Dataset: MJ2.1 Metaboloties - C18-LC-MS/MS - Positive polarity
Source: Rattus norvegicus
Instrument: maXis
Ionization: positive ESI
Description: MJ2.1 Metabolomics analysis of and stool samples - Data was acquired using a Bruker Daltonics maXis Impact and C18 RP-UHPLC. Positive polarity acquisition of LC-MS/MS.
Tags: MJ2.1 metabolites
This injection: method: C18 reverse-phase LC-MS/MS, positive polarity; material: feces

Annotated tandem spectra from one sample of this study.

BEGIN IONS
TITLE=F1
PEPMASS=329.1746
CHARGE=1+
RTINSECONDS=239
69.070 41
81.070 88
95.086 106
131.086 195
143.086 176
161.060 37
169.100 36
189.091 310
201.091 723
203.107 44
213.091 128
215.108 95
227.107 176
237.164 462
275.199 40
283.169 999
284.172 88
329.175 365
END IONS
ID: Ion formula C20H25O4+; adduct and structure open.
Peak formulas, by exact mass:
- 69.070 C5H9+
- 81.070 C6H9+
- 95.086 C7H11+
- 131.086 C10H11+
- 143.086 C11H11+
- 189.091 C12H13O2+
- 201.091 C13H13O2+
- 203.107 C13H15O2+
- 213.091 C14H13O2+
- 215.108 C14H15O2+
- 227.107 C15H15O2+
- 237.164 C18H21+
- 283.169 C19H23O2+
- 329.175 C20H25O4+ precursor

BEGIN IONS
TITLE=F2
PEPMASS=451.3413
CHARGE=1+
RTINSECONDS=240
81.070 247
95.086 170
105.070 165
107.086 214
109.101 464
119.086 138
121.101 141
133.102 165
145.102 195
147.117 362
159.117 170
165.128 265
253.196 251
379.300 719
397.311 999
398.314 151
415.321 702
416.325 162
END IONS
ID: C27H47O5+; most likely C27H46O5 as [M+H]+. No structure assigned.
Peak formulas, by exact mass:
- 81.070 C6H9+
- 95.086 C7H11+
- 105.070 C8H9+
- 107.086 C8H11+
- 109.101 C8H13+
- 119.086 C9H11+
- 121.101 C9H13+
- 133.102 C10H13+
- 145.102 C11H13+
- 147.117 C11H15+
- 159.117 C12H15+
- 165.128 C11H17O+
- 379.300 C27H39O+
- 397.311 C27H41O2+
- 415.321 C27H43O3+

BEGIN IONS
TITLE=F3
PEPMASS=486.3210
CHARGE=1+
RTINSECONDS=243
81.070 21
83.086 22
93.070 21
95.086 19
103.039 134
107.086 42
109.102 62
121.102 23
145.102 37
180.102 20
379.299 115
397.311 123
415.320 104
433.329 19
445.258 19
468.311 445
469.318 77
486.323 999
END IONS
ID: Ion formula C29H44NO5+; adduct and structure open.
Peak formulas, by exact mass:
- 81.070 C6H9+
- 83.086 C6H11+
- 93.070 C7H9+
- 95.086 C7H11+
- 103.039 C4H7O3+
- 107.086 C8H11+
- 109.102 C8H13+
- 121.102 C9H13+
- 145.102 C11H13+
- 180.102 C10H14NO2+
- 379.299 C27H39O+
- 397.311 C27H41O2+
- 415.320 C27H43O3+
- 468.311 C29H42NO4+
- 486.323 C29H44NO5+ precursor

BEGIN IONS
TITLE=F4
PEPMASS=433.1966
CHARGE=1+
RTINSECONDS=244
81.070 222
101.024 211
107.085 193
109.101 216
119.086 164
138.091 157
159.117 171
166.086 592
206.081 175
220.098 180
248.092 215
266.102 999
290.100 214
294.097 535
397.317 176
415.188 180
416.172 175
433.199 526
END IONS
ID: Ion formula C22H29N2O7+; adduct and structure open.
Peak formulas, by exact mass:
- 81.070 C6H9+
- 101.024 C4H5O3+
- 107.085 C8H11+
- 109.101 C8H13+
- 119.086 C9H11+
- 138.091 C8H12NO+
- 159.117 C12H15+
- 166.086 C9H12NO2+
- 206.081 C11H12NO3+
- 248.092 C13H14NO4+
- 266.102 C13H16NO5+
- 294.097 C14H16NO6+
- 415.188 C22H27N2O6+
- 416.172 C22H26NO7+
- 433.199 C22H29N2O7+ precursor

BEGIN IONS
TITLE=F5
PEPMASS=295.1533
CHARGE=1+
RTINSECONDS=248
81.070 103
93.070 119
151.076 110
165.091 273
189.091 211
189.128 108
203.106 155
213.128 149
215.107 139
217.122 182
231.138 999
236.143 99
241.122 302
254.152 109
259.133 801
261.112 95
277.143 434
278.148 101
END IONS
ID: C16H23O5+; most likely C16H22O5 as [M+H]+. No structure assigned.
Candidates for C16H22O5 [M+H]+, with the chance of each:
- Tocopheronic acid, CC1=C(C)C(=O)C(CCC(C)(O)CCC(=O)O)=C(C)C1=O (48%)
- not listed (52%)
Peak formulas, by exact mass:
- 81.070 C6H9+
- 93.070 C7H9+
- 151.076 C9H11O2+
- 165.091 C10H13O2+
- 189.091 C12H13O2+
- 189.128 C13H17O+
- 203.106 C13H15O2+
- 213.128 C15H17O+
- 215.107 C14H15O2+
- 217.122 C14H17O2+
- 231.138 C15H19O2+
- 241.122 C16H17O2+
- 259.133 C16H19O3+
- 261.112 C15H17O4+
- 277.143 C16H21O4+

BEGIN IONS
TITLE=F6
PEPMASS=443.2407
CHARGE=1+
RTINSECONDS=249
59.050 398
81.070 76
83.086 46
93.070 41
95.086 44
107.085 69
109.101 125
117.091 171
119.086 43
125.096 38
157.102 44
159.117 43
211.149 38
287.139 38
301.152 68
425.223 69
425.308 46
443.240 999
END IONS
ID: C24H36NaO6+; most likely C24H36O6 as [M+Na]+. No structure assigned.
Peak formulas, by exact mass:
- 59.050 C3H7O+
- 81.070 C6H9+
- 83.086 C6H11+
- 93.070 C7H9+
- 95.086 C7H11+
- 107.085 C8H11+
- 109.101 C8H13+
- 117.091 C6H13O2+
- 119.086 C9H11+
- 125.096 C8H13O+
- 157.102 C12H13+
- 159.117 C12H15+
- 211.149 C16H19+
- 443.240 C24H36NaO6+ precursor

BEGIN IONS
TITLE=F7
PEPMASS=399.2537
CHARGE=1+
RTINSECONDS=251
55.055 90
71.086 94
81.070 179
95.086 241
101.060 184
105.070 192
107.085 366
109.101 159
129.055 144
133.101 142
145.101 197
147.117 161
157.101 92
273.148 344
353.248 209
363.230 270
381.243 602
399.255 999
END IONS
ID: Ion formula C25H35O4+; adduct and structure open.
Peak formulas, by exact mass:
- 55.055 C4H7+
- 71.086 C5H11+
- 81.070 C6H9+
- 95.086 C7H11+
- 101.060 C5H9O2+
- 105.070 C8H9+
- 107.085 C8H11+
- 109.101 C8H13+
- 129.055 C6H9O3+
- 133.101 C10H13+
- 145.101 C11H13+
- 147.117 C11H15+
- 157.101 C12H13+
- 273.148 C17H21O3+
- 353.248 C24H33O2+
- 381.243 C25H33O3+
- 399.255 C25H35O4+ precursor

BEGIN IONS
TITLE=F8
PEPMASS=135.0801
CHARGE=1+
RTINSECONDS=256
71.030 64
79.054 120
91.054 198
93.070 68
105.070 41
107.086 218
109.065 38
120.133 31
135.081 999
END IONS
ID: Ion formula C9H11O+; adduct and structure open.
Peak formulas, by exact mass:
- 79.054 C6H7+
- 91.054 C7H7+
- 93.070 C7H9+
- 105.070 C8H9+
- 107.086 C8H11+
- 109.065 C7H9O+
- 135.081 C9H11O+ precursor

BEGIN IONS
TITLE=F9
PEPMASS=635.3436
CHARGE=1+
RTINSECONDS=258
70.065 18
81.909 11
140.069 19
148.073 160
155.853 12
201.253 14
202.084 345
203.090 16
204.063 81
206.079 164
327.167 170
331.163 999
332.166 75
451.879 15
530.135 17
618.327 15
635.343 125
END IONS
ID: No confident match or formula.

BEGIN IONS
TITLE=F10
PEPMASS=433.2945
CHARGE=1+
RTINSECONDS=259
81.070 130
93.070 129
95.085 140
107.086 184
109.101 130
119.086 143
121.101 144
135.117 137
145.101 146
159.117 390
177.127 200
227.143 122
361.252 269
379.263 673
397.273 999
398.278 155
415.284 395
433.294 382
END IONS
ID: Level 3: related to the [M+H]+ ion of Digitoxigenin, CC12CCC(O)CC1CCC1C2CCC2(C)C(C3=CC(=O)OC3)CCC12O, with +C3H6O (+58.0419 Da). Likely C26H40O5, observed as [M+H]+. The scaffold is a hypothesis.
Peak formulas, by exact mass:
- 81.070 C6H9+
- 93.070 C7H9+
- 95.085 C7H11+
- 107.086 C8H11+
- 109.101 C8H13+
- 119.086 C9H11+
- 121.101 C9H13+
- 135.117 C10H15+
- 145.101 C11H13+
- 159.117 C12H15+
- 177.127 C12H17O+
- 227.143 C16H19O+
- 379.263 C26H35O2+
- 397.273 C26H37O3+
- 415.284 C26H39O4+
- 433.294 C26H41O5+ precursor

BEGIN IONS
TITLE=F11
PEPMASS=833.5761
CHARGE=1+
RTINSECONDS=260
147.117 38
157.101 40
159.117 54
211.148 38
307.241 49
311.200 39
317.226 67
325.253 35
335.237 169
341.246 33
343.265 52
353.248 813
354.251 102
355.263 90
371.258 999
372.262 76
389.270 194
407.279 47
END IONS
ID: Not annotated.

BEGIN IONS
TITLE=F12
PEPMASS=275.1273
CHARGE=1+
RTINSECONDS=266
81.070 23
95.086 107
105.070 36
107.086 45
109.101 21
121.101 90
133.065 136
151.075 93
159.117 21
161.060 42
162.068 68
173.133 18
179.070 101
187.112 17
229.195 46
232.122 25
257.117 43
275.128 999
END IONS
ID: Ion formula C16H19O4+; adduct and structure open.
Peak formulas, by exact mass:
- 81.070 C6H9+
- 95.086 C7H11+
- 105.070 C8H9+
- 107.086 C8H11+
- 109.101 C8H13+
- 121.101 C9H13+
- 133.065 C9H9O+
- 151.075 C9H11O2+
- 159.117 C12H15+
- 161.060 C10H9O2+
- 162.068 C10H10O2+•
- 173.133 C13H17+
- 179.070 C10H11O3+
- 187.112 C13H15O+
- 257.117 C16H17O3+
- 275.128 C16H19O4+ precursor
